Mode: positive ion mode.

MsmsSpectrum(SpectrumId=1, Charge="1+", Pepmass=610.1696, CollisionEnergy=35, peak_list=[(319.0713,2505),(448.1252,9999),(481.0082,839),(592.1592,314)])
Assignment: Best formula C24H25F2N7O10 as [M+H]+; not identified further. Eluted at 26.9 min.

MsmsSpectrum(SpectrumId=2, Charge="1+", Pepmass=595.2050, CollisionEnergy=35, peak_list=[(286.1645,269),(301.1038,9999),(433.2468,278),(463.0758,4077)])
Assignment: Best formula C32H32F2N2O5S as [M+H]+; not identified further. Eluted at 46.9 min.
Peak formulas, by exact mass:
463.0758 = C24H16FN2O5S+ loss of C8H17F

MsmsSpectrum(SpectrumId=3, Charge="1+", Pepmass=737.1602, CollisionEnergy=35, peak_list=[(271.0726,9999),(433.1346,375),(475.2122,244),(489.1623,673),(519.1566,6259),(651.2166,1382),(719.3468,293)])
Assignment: C26H43O18P2S+ fits the precursor and fragments; [M+H]+ of C26H42O18P2S. Structure not assigned. Eluted at 48.9 min.
Peak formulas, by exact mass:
271.0726 = C12H16O5P+

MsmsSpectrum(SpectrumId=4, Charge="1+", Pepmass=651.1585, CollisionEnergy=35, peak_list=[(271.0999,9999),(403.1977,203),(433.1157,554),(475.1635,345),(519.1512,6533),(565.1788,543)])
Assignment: Best formula C26H34O17S as [M+H]+; not identified further. Eluted at 49.1 min.
Peak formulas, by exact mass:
271.0999 = C13H19O4S+
433.1157 = C18H25O10S+
565.1788 = C23H33O16+ loss of C3H2OS

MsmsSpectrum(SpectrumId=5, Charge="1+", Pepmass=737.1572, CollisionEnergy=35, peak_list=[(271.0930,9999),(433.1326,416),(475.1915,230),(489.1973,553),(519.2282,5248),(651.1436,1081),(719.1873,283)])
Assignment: C24H39N2O20P2+ fits the precursor and fragments; [M+H]+ of C24H38N2O20P2. Structure not assigned. Eluted at 49.3 min.
Peak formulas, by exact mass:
489.1973 = C22H33O12+

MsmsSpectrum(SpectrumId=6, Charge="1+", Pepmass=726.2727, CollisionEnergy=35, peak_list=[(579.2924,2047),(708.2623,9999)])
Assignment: Ion C40H47Cl2FNO6+; neutral C40H46Cl2FNO6, RDBE 17; structure open. Eluted at 58.9 min.
Peak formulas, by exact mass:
579.2924 = C38H40FO4+ loss of C2H7Cl2NO2
708.2623 = C40H45Cl2FNO5+ loss of H2O

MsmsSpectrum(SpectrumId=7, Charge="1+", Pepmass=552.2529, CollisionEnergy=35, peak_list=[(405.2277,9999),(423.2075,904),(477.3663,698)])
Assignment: Best formula C28H34FN7O2S as [M+H]+; not identified further. Eluted at 70.1 min.

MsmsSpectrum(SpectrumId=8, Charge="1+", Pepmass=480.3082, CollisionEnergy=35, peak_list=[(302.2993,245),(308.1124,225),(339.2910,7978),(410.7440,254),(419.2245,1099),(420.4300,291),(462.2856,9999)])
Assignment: LPE 18:1, C23H46NO7P, [M+H]+; lysophosphatidylethanolamine by its class-specific fragments. Eluted at 85.6 min.
Peak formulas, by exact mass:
339.2910 = C21H39O3+ loss of C2H8NO4P

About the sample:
Listed for the study as a whole: Petroselinum crispum, blank sample
MS platform: LTQ-FT (Thermo Fisher Scientific)
Run details: treatment: cultivation shelf grown, 34S labeled; cultivar: Paramount; organism: Petroselinum crispum; tissue: root
Study: LC-MS analysis of parsley
Repository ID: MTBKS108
